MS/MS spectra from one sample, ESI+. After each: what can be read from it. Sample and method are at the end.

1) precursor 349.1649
strong (>30%): 349.163 [C19H25O6+ precursor] 331.154 [C19H23O5+ (loss of H2O)] 303.160 [C18H23O4+ (loss of CH2O2)] 285.149 [C18H21O3+ (loss of CH2O2 + H2O)]
medium (5-30%): 331.191 313.143 [C19H21O4+ (loss of 2 H2O)] 285.185 257.154 [C17H21O2+ (loss of C2H4O4)] 243.138 [C16H19O2+] 171.117 [C13H15+]
ID: Ion C19H25O6+, likely [M+H]+ of C19H24O6; structure open. Confidence 0.87. RT = 429 s

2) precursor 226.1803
strong (>30%): 226.180 [C13H24NO2+ precursor] 180.175 [C12H22N+ (loss of CH2O2)] 163.148 [C12H19+ (loss of CH5NO2)]
medium (5-30%): 181.159 [C12H21O+ (loss of CH3NO)] 121.101 [C9H13+] 107.086 [C8H11+] 97.101 [C7H13+] 95.086 [C7H11+] 83.086 [C6H11+] 81.070 [C6H9+]
ID: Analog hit: Brassylic acid | O=C(O)CCCCCCCCCCCC(=O)O | [M+H-H2O]+ | delta -0.9840 | +HN -O. (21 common, 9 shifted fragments) Ion formula C13H24NO2+. Reads as O replaced by NH (such as acid to amide). The link is tentative. RT = 446 s

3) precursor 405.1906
strong (>30%): 405.192 [C22H29O7+ precursor]
medium (5-30%): 387.180 [C22H27O6+ (loss of H2O)] 369.169 [C22H25O5+ (loss of 2 H2O)] 359.186 [C21H27O5+ (loss of CH2O2)] 341.175 [C21H25O4+ (loss of CH2O2 + H2O)] 295.170 [C20H23O2+] 281.155 [C19H21O2+] 121.101 [C9H13+] 119.086 [C9H11+] 95.086 [C7H11+]
ID: Ion C22H29O7+, likely [M+H]+ of C22H28O7; structure open. Confidence 0.87. RT = 445 s

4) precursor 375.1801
strong (>30%): 375.180 [C21H27O6+ precursor] 99.044 [C5H7O2+]
medium (5-30%): 357.207 357.170 [C21H25O5+ (loss of H2O)] 339.159 [C21H23O4+ (loss of 2 H2O)] 329.175 [C20H25O4+ (loss of CH2O2)] 315.160 [C19H23O4+ (loss of C2H4O2)] 311.164 [C20H23O3+ (loss of CH2O2 + H2O)] 297.149 [C19H21O3+ (loss of C2H6O3)] 283.170 [C19H23O2+ (loss of C2H4O4)]
ID: Composition C21H27O6+; not identified further. Confidence 0.99. RT = 436 s

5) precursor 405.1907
strong (>30%): 405.191 [C22H29O7+ precursor]
medium (5-30%): 387.181 [C22H27O6+ (loss of H2O)] 369.170 [C22H25O5+ (loss of 2 H2O)] 359.186 [C21H27O5+ (loss of CH2O2)] 341.175 [C21H25O4+ (loss of CH2O2 + H2O)] 327.159 [C20H23O4+ (loss of C2H6O3)] 323.164 [C21H23O3+ (loss of CH6O4)] 295.170 [C20H23O2+] 281.154 [C19H21O2+] 119.086 [C9H11+]
ID: Ion C22H29O7+, likely [M+H]+ of C22H28O7; structure open. Confidence 0.86. RT = 428 s

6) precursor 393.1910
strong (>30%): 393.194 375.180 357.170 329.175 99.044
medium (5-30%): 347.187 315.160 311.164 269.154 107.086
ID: Unassigned. RT = 440 s

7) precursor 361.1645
strong (>30%): 361.163 [C20H25O6+ precursor]
medium (5-30%): 343.192 343.154 [C20H23O5+ (loss of H2O)] 325.180 315.159 [C19H23O4+ (loss of CH2O2)] 297.185 297.149 [C19H21O3+ (loss of CH2O2 + H2O)] 269.154 [C18H21O2+ (loss of C2H4O4)] 255.138 [C17H19O2+] 119.086 [C9H11+]
ID: Composition C20H25O6+; not identified further. Confidence 1.00. RT = 438 s

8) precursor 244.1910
strong (>30%): 226.181 [C13H24NO2+ (loss of H2O)] 180.175 [C12H22N+ (loss of CH2O2 + H2O)]
medium (5-30%): 198.185 [C12H24NO+ (loss of CH2O2)] 181.159 [C12H21O+ (loss of CH5NO2)] 163.148 [C12H19+ (loss of CH7NO3)] 121.101 [C9H13+] 107.086 [C8H11+] 95.086 [C7H11+] 83.086 [C6H11+] 81.070 [C6H9+]
ID: Ion C13H26NO3+, likely [M+H]+ of C13H25NO3; structure open. Likely class: Fatty Acyls. Confidence 0.99. RT = 442 s.
Possible structures for C13H25NO3 [M+H]+ (probability): 0.21 13-amino-13-oxotridecanoic acid, NC(=O)CCCCCCCCCCCC(=O)O (in silico); 0.79 none of these

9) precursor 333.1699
strong (>30%): 333.169 [C19H25O5+ precursor] 315.160 [C19H23O4+ (loss of H2O)] 287.165 [C18H23O3+ (loss of CH2O2)] 269.154 [C18H21O2+ (loss of CH2O2 + H2O)]
medium (5-30%): 297.150 [C19H21O3+ (loss of 2 H2O)] 241.160 [C17H21O+ (loss of C2H4O4)] 227.144 [C16H19O+] 185.133 [C14H17+] 171.117 [C13H15+] 157.101 [C12H13+]
ID: Composition C19H25O5+; not identified further. Confidence 1.00. RT = 426 s

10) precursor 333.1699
strong (>30%): 333.169 [C19H25O5+ precursor] 315.159 [C19H23O4+ (loss of H2O)] 287.165 [C18H23O3+ (loss of CH2O2)]
medium (5-30%): 315.195 297.149 [C19H21O3+ (loss of 2 H2O)] 273.149 [C17H21O3+ (loss of C2H4O2)] 269.154 [C18H21O2+ (loss of CH2O2 + H2O)] 245.154 [C16H21O2+ (loss of C3H4O3)] 227.144 [C16H19O+] 159.117 [C12H15+]
ID: Composition C19H25O5+; not identified further. Confidence 1.00. RT = 432 s

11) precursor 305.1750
strong (>30%): 305.174 [C18H25O4+ precursor] 287.165 [C18H23O3+ (loss of H2O)] 245.154 [C16H21O2+ (loss of C2H4O2)] 173.096 [C12H13O+]
medium (5-30%): 259.169 [C17H23O2+ (loss of CH2O2)] 259.133 [C16H19O3+ (loss of C2H6O)] 241.158 [C17H21O+ (loss of CH2O2 + H2O)] 227.143 [C16H19O+ (loss of C2H6O3)] 171.117 [C13H15+] 159.117 [C12H15+]
ID: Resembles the [M+H]+ spectrum of parthenolide (C=C1C(=O)OC2C1CCC(C)=CCCC1(C)OC21, m/z 249.1485); the precursor differs by +C3H4O. 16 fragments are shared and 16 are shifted. So [M+H]+ of C18H24O4. The scaffold is a hypothesis. RT = 448 s

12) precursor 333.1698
strong (>30%): 333.169 [C19H25O5+ precursor] 315.159 [C19H23O4+ (loss of H2O)] 287.164 [C18H23O3+ (loss of CH2O2)]
medium (5-30%): 315.196 297.149 [C19H21O3+ (loss of 2 H2O)] 273.149 [C17H21O3+ (loss of C2H4O2)] 269.154 [C18H21O2+ (loss of CH2O2 + H2O)] 213.163 171.117 [C13H15+] 159.117 [C12H15+]
ID: Composition C19H25O5+; not identified further. Confidence 1.00. RT = 438 s

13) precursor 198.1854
strong (>30%): 198.186 [C12H24NO+ precursor] 181.159 [C12H21O+ (loss of NH3)] 163.148 [C12H19+ (loss of H2O + NH3)] 107.086 [C8H11+ (loss of C4H13NO)] 97.101 [C7H13+] 97.065 [C6H9O+] 91.054 83.086 [C6H11+]
medium (5-30%): 114.092 [C6H12NO+ (loss of C6H12)] 95.086 [C7H11+]
ID: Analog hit: 3-hydroxylauric acid | CCCCCCCCCC(O)CC(=O)O | [M+H-H2O]+ | delta -0.9840 | +HN -O. (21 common, 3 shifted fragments) Ion formula C12H24NO+. Likely change: O replaced by NH (such as acid to amide). The formula is firmer than the structure. RT = 443 s

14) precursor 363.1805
strong (>30%): 363.180 [C20H27O6+ precursor] 345.170 [C20H25O5+ (loss of H2O)] 299.164 [C19H23O3+ (loss of CH2O2 + H2O)]
medium (5-30%): 327.160 [C20H23O4+ (loss of 2 H2O)] 317.176 [C19H25O4+ (loss of CH2O2)] 303.159 [C18H23O4+ (loss of C2H4O2)] 285.149 [C18H21O3+ (loss of C2H6O3)] 281.153 [C19H21O2+ (loss of CH6O4)] 271.170 [C18H23O2+ (loss of C2H4O4)] 257.154 [C17H21O2+]
ID: Ion C20H27O6+, likely [M+H]+ of C20H26O6; structure open. Confidence 0.92. RT = 430 s

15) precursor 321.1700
strong (>30%): 321.169 [C18H25O5+ precursor] 303.159 [C18H23O4+ (loss of H2O)]
medium (5-30%): 285.149 [C18H21O3+ (loss of 2 H2O)] 275.165 [C17H23O3+ (loss of CH2O2)] 257.154 [C17H21O2+ (loss of CH2O2 + H2O)] 215.144 [C15H19O+] 201.128 [C14H17O+] 187.112 [C13H15O+] 173.133 [C13H17+] 171.117 [C13H15+]
ID: Ion C18H25O5+, likely [M+H]+ of C18H24O5; structure open. Confidence 0.90. RT = 425 s

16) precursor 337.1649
strong (>30%): 337.163 [C18H25O6+ precursor] 319.155 [C18H23O5+ (loss of H2O)] 301.144 [C18H21O4+ (loss of 2 H2O)] 291.160 [C17H23O4+ (loss of CH2O2)] 273.149 [C17H21O3+ (loss of CH2O2 + H2O)] 245.154 [C16H21O2+ (loss of C2H4O4)] 231.139 [C15H19O2+]
medium (5-30%): 319.190 259.134 [C16H19O3+ (loss of C2H6O3)] 159.117 [C12H15+]
ID: Ion C18H25O6+, likely [M+H]+ of C18H24O6; structure open. Confidence 0.97. RT = 436 s

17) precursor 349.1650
strong (>30%): 349.164 [C19H25O6+ precursor] 331.191 331.154 [C19H23O5+ (loss of H2O)] 303.159 [C18H23O4+ (loss of CH2O2)] 285.185 285.149 [C18H21O3+ (loss of CH2O2 + H2O)] 257.154 [C17H21O2+ (loss of C2H4O4)] 243.139 [C16H19O2+]
medium (5-30%): 313.180 313.144 [C19H21O4+ (loss of 2 H2O)]
ID: Ion C19H25O6+, likely [M+H]+ of C19H24O6; structure open. Confidence 0.87. RT = 424 s

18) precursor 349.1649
strong (>30%): 349.164 [C19H25O6+ precursor] 331.191 331.154 [C19H23O5+ (loss of H2O)] 303.160 [C18H23O4+ (loss of CH2O2)] 285.149 [C18H21O3+ (loss of CH2O2 + H2O)]
medium (5-30%): 313.181 313.144 [C19H21O4+ (loss of 2 H2O)] 303.196 285.185 257.154 [C17H21O2+ (loss of C2H4O4)]
ID: Ion C19H25O6+, likely [M+H]+ of C19H24O6; structure open. Confidence 0.87. RT = 436 s

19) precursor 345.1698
strong (>30%): 345.170 [C20H25O5+ precursor]
medium (5-30%): 327.159 [C20H23O4+ (loss of H2O)] 327.123 299.165 [C19H23O3+ (loss of CH2O2)] 285.148 [C18H21O3+ (loss of C2H4O2)] 281.154 [C19H21O2+ (loss of CH2O2 + H2O)] 257.152 253.159 [C18H21O+ (loss of C2H4O4)] 171.117 [C13H15+] 157.102 [C12H13+]
ID: Composition C20H25O5+; not identified further. Confidence 1.00. RT = 423 s

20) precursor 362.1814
strong (>30%): 173.081 [C8H13O4+] 101.023 [C4H5O3+]
medium (5-30%): 345.155 [C16H25O8+ (loss of NH3)] 245.138 [C12H21O5+] 155.070 [C8H11O3+] 119.034 [C4H7O4+]
weak (<5%): 327.159 321.170 299.165 227.127
ID: Composition C16H28NO8+; not identified further. Confidence 1.00. RT = 439 s

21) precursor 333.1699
strong (>30%): 333.170 [C19H25O5+ precursor] 315.160 [C19H23O4+ (loss of H2O)] 287.165 [C18H23O3+ (loss of CH2O2)]
medium (5-30%): 315.197 297.149 [C19H21O3+ (loss of 2 H2O)] 273.149 [C17H21O3+ (loss of C2H4O2)] 269.154 [C18H21O2+ (loss of CH2O2 + H2O)] 241.159 [C17H21O+ (loss of C2H4O4)] 227.144 [C16H19O+] 145.102 [C11H13+]
ID: Composition C19H25O5+; not identified further. Confidence 1.00. RT = 444 s

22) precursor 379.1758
strong (>30%): 379.174 [C20H27O7+ precursor] 361.165 [C20H25O6+ (loss of H2O)] 343.154 [C20H23O5+ (loss of 2 H2O)] 315.159 [C19H23O4+ (loss of CH2O2 + H2O)]
medium (5-30%): 333.170 [C19H25O5+ (loss of CH2O2)] 301.144 [C18H21O4+ (loss of C2H6O3)] 297.149 [C19H21O3+ (loss of CH6O4)] 273.149 [C17H21O3+] 269.154 [C18H21O2+] 255.140
ID: Ion C20H27O7+, likely [M+H]+ of C20H26O7; structure open. Confidence 0.89. RT = 424 s

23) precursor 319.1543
strong (>30%): 319.154 [C18H23O5+ precursor] 301.180 301.144 [C18H21O4+ (loss of H2O)] 273.149 [C17H21O3+ (loss of CH2O2)] 255.139 [C17H19O2+ (loss of CH2O2 + H2O)]
medium (5-30%): 273.185 241.123 [C16H17O2+ (loss of C2H6O3)] 227.144 [C16H19O+ (loss of C2H4O4)] 213.128 [C15H17O+] 171.117 [C13H15+]
ID: Composition C18H23O5+; not identified further. Confidence 1.00. RT = 426 s

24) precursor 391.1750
strong (>30%): 391.173 [C21H27O7+ precursor] 149.023 [C8H5O3+]
medium (5-30%): 373.162 167.034 [C8H7O4+]
weak (<5%): 373.204 355.191 355.153 345.170 [C20H25O5+ (loss of CH2O2)] 327.159 [C20H23O4+ (loss of CH2O2 + H2O)] 157.101
ID: Ion C21H27O7+, likely [M+H]+ of C21H26O7; structure open. Confidence 0.82. RT = 436 s

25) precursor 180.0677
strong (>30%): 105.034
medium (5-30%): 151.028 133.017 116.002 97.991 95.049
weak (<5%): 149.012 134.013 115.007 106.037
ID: Not annotated. RT = 444 s

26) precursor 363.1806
strong (>30%): 363.180 [C20H27O6+ precursor] 345.171 [C20H25O5+ (loss of H2O)] 299.165 [C19H23O3+ (loss of CH2O2 + H2O)]
medium (5-30%): 327.160 [C20H23O4+ (loss of 2 H2O)] 317.175 [C19H25O4+ (loss of CH2O2)] 303.159 [C18H23O4+ (loss of C2H4O2)] 285.149 [C18H21O3+ (loss of C2H6O3)] 281.155 [C19H21O2+ (loss of CH6O4)] 271.169 [C18H23O2+ (loss of C2H4O4)] 257.154 [C17H21O2+]
ID: Ion C20H27O6+, likely [M+H]+ of C20H26O6; structure open. Confidence 0.93. RT = 424 s

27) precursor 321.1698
strong (>30%): 321.169 [C18H25O5+ precursor] 303.160 [C18H23O4+ (loss of H2O)]
medium (5-30%): 285.149 [C18H21O3+ (loss of 2 H2O)] 275.165 [C17H23O3+ (loss of CH2O2)] 261.149 [C16H21O3+ (loss of C2H4O2)] 257.153 [C17H21O2+ (loss of CH2O2 + H2O)] 257.106 243.139 [C16H19O2+ (loss of C2H6O3)] 215.143 [C15H19O+] 107.086 [C8H11+]
ID: Ion C18H25O5+, likely [M+H]+ of C18H24O5; structure open. Confidence 0.90. RT = 440 s

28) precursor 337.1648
strong (>30%): 337.163 [C18H25O6+ precursor] 319.155 [C18H23O5+ (loss of H2O)] 291.159 [C17H23O4+ (loss of CH2O2)] 291.112 279.241 273.149 [C17H21O3+ (loss of CH2O2 + H2O)] 273.101 245.154 [C16H21O2+ (loss of C2H4O4)] 231.139 [C15H19O2+] 213.128 [C15H17O+]
ID: Composition C18H25O6+; not identified further. Another ion of the same compound would help confirm this. Confidence 0.98. RT = 427 s

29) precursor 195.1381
strong (>30%): 195.138 [C12H19O2+ precursor] 177.128 [C12H17O+ (loss of H2O)] 137.096 [C9H13O+ (loss of C3H6O)] 135.117 [C10H15+ (loss of C2H4O2)] 119.086 [C9H11+ (loss of C3H8O2)] 95.049 [C6H7O+]
medium (5-30%): 163.039 159.117 [C12H15+ (loss of 2 H2O)] 109.065 [C7H9O+ (loss of C5H10O)] 93.070 [C7H9+]
ID: Composition C12H19O2+; not identified further. Confidence 1.00. RT = 430 s

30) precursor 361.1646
strong (>30%): 361.163 [C20H25O6+ precursor]
medium (5-30%): 343.191 343.154 [C20H23O5+ (loss of H2O)] 325.144 [C20H21O4+ (loss of 2 H2O)] 315.159 [C19H23O4+ (loss of CH2O2)] 297.186 297.149 [C19H21O3+ (loss of CH2O2 + H2O)] 269.154 [C18H21O2+ (loss of C2H4O4)] 255.138 [C17H19O2+] 171.117 [C13H15+]
ID: Ion C20H25O6+, likely [M+H]+ of C20H24O6; structure open. Confidence 0.87. RT = 431 s

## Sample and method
Source given for the study: environmental samples
Instrument: Q Exactive
Method: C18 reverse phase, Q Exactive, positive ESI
Extract: solid phase extraction (PPL), methanol
Material: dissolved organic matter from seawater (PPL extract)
Data set: Lab ETNP 2017 and 2018
Accession: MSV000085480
